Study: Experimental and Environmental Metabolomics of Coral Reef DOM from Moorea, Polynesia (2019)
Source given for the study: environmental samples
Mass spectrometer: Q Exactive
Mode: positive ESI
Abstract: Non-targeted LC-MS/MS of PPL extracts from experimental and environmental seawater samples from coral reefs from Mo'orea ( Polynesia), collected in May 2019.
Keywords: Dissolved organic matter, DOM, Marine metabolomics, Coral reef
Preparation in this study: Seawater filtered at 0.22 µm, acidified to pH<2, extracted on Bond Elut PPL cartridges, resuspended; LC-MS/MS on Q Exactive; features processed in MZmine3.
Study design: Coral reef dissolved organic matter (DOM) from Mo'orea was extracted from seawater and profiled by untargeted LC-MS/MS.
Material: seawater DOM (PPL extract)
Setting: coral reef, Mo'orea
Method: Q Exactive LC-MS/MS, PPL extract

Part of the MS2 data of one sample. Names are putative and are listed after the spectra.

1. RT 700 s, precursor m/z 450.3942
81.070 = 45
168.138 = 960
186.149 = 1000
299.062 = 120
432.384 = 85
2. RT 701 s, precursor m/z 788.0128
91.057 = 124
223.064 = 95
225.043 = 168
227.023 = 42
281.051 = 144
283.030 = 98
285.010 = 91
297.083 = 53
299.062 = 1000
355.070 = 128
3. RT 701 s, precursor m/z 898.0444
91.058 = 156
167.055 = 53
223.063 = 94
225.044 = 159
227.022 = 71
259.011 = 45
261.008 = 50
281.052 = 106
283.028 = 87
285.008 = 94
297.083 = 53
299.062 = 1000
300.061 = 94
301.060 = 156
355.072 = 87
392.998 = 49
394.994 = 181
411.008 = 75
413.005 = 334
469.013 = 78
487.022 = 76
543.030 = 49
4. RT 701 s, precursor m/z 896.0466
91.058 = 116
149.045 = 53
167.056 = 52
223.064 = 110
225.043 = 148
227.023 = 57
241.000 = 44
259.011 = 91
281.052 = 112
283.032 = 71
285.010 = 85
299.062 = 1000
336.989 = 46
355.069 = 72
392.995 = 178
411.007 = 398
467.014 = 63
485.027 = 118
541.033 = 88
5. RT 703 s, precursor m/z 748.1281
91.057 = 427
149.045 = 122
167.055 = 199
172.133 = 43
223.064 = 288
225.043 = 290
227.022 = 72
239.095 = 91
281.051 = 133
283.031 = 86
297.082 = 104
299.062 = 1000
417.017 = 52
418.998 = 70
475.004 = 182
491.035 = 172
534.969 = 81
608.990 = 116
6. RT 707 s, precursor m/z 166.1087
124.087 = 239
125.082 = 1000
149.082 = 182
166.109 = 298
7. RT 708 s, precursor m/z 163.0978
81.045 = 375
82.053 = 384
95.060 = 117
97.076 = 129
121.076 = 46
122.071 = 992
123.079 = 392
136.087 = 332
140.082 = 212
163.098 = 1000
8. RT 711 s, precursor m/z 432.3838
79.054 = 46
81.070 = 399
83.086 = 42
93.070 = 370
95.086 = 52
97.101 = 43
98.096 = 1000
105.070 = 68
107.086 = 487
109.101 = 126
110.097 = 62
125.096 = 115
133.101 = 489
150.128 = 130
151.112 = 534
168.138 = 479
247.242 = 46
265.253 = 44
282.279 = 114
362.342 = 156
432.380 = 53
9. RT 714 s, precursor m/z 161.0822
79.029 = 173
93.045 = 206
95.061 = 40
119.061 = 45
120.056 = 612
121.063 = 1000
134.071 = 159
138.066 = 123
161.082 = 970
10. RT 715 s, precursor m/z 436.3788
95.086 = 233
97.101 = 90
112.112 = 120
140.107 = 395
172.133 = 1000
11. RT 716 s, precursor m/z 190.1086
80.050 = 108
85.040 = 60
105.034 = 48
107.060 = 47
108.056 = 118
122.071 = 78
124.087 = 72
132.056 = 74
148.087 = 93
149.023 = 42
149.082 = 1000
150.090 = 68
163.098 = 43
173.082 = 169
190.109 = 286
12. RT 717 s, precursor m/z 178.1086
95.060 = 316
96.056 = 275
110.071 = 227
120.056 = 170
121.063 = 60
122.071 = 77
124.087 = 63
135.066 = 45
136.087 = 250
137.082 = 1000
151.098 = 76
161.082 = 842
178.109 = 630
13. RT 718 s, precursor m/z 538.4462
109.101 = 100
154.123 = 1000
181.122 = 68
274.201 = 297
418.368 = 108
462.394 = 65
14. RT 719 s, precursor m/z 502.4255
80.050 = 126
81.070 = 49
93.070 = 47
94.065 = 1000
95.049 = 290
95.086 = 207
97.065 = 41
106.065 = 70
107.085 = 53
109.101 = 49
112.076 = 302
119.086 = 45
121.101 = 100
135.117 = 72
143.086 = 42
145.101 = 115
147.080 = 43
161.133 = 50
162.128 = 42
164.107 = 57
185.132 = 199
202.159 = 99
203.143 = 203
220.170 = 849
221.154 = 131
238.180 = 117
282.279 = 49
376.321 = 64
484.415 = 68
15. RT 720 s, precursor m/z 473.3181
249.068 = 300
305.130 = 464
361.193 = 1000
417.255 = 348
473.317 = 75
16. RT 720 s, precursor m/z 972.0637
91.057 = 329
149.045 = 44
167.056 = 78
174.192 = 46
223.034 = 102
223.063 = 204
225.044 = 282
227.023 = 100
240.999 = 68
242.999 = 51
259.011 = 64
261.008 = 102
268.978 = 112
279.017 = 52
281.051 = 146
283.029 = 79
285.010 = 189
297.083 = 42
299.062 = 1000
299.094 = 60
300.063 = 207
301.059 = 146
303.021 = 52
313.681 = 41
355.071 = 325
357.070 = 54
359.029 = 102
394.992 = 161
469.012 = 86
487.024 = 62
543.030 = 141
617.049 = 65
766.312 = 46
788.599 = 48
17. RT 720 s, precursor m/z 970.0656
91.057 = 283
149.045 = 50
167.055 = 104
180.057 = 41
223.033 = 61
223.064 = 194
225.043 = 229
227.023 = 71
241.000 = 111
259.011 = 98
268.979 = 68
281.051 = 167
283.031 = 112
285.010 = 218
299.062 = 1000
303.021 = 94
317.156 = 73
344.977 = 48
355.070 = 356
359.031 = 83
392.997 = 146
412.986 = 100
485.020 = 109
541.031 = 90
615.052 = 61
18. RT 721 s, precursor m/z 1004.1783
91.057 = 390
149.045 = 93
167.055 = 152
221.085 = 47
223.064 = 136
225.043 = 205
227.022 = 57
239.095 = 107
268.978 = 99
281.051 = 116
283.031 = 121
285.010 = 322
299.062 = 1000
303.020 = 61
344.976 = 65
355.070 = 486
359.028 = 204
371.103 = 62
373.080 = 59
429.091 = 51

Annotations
1 (450.3942): Likely formula C28H51NO3 ([M+H]+, ion C28H52NO3+).
Annotated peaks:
- 81.070 C6H9+
- 168.138 C10H18NO+
- 186.149 C10H20NO2+
- 432.384 C28H50NO2+
2 (788.0128): Not annotated.
3 (898.0444): No confident match or formula.
4 (896.0466): No annotation.
5 (748.1281): No annotation.
6 (166.1087): Composition C7H12N5+; not identified further.
Annotated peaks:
- 124.087 C6H10N3+
- 125.082 C5H9N4+
- 149.082 C7H9N4+
- 166.109 C7H12N5+ precursor
7 (163.0978): Composition C8H11N4+; not identified further.
Annotated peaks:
- 81.045 C4H5N2+
- 95.060 C5H7N2+
- 97.076 C5H9N2+
- 121.076 C7H9N2+
- 122.071 C6H8N3+
- 123.079 C6H9N3+•
- 136.087 C7H10N3+
- 163.098 C8H11N4+ precursor
8 (432.3838): Likely formula C28H49NO2 ([M+H]+, ion C28H50NO2+).
Annotated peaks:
- 79.054 C6H7+
- 81.070 C6H9+
- 83.086 C6H11+
- 93.070 C7H9+
- 95.086 C7H11+
- 97.101 C7H13+
- 98.096 C6H12N+
- 105.070 C8H9+
- 107.086 C8H11+
- 109.101 C8H13+
- 110.097 C7H12N+
- 125.096 C8H13O+
- 133.101 C10H13+
- 150.128 C10H16N+
- 151.112 C10H15O+
- 168.138 C10H18NO+
- 247.242 C18H31+
- 265.253 C18H33O+
- 282.279 C18H36NO+
- 362.342 C24H44NO+
- 432.380 C28H50NO2+ precursor
9 (161.0822): Composition C8H9N4+; not identified further.
Annotated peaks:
- 79.029 C4H3N2+
- 93.045 C5H5N2+
- 95.061 C5H7N2+
- 119.061 C7H7N2+
- 120.056 C6H6N3+
- 121.063 C6H7N3+•
- 134.071 C7H8N3+
- 161.082 C8H9N4+ precursor
10 (436.3788): Likely formula C27H49NO3 ([M+H]+, ion C27H50NO3+).
Annotated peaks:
- 95.086 C7H11+
- 97.101 C7H13+
- 112.112 C7H14N+
- 140.107 C8H14NO+
- 172.133 C9H18NO2+
11 (190.1086): Composition C9H12N5+; not identified further.
Annotated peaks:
- 80.050 C5H6N+
- 107.060 C6H7N2+
- 108.056 C5H6N3+
- 122.071 C6H8N3+
- 124.087 C6H10N3+
- 132.056 C7H6N3+
- 148.087 C8H10N3+
- 149.082 C7H9N4+
- 163.098 C8H11N4+
- 173.082 C9H9N4+
- 190.109 C9H12N5+ precursor
12 (178.1086): Composition C8H12N5+; not identified further.
Annotated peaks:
- 95.060 C5H7N2+
- 96.056 C4H6N3+
- 110.071 C5H8N3+
- 120.056 C6H6N3+
- 122.071 C6H8N3+
- 124.087 C6H10N3+
- 135.066 C6H7N4+
- 136.087 C7H10N3+
- 137.082 C6H9N4+
- 151.098 C7H11N4+
- 161.082 C8H9N4+
- 178.109 C8H12N5+ precursor
13 (538.4462): Likely formula C32H59NO5 ([M+H]+, ion C32H60NO5+).
Annotated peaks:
- 109.101 C8H13+
- 154.123 C9H16NO+
- 181.122 C11H17O2+
- 274.201 C14H28NO4+
- 418.368 C27H48NO2+
- 462.394 C29H52NO3+
Candidates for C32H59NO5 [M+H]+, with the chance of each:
- CCCCCCCCC=CCCCCCCCC(=O)NCC1(CC(=O)OCCOCCOC)CCCCC1 (in silico): 16%
- none of these: 84%
14 (502.4255): Composition C32H56NO3+; not identified further.
Annotated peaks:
- 80.050 C5H6N+
- 81.070 C6H9+
- 93.070 C7H9+
- 94.065 C6H8N+
- 95.049 C6H7O+
- 95.086 C7H11+
- 97.065 C6H9O+
- 106.065 C7H8N+
- 107.085 C8H11+
- 109.101 C8H13+
- 112.076 C6H10NO+
- 119.086 C9H11+
- 121.101 C9H13+
- 135.117 C10H15+
- 143.086 C11H11+
- 145.101 C11H13+
- 147.080 C10H11O+
- 161.133 C12H17+
- 162.128 C11H16N+
- 164.107 C10H14NO+
- 185.132 C14H17+
- 202.159 C14H20N+
- 203.143 C14H19O+
- 220.170 C14H22NO+
- 221.154 C14H21O2+
- 238.180 C14H24NO2+
- 282.279 C18H36NO+
- 376.321 C24H42NO2+
- 484.415 C32H54NO2+
15 (473.3181): Likely formula C29H45O3P ([M+H]+, ion C29H46O3P+).
Annotated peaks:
- 249.068 C13H14O3P+
- 305.130 C17H22O3P+
- 361.193 C21H30O3P+
- 417.255 C25H38O3P+
- 473.317 C29H46O3P+ precursor
Candidates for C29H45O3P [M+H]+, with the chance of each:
- CC(C)(C)c1ccc(OP(C)(=O)Oc2ccc(C(C)(C)C)cc2C(C)(C)C)c(C(C)(C)C)c1: 25%
- bis(2,4-ditert-butylphenyl) methyl phosphite, COP(Oc1ccc(C(C)(C)C)cc1C(C)(C)C)Oc1ccc(C(C)(C)C)cc1C(C)(C)C: 14%
- Cc1cc(C(C)(C)C)c(OP(O)Oc2ccc(C(C)(C)C)cc2C(C)(C)C)c(C(C)(C)C)c1: 11%
- none of these: 50%
16 (972.0637): No confident match or formula.
17 (970.0656): Not annotated.
18 (1004.1783): Unknown.
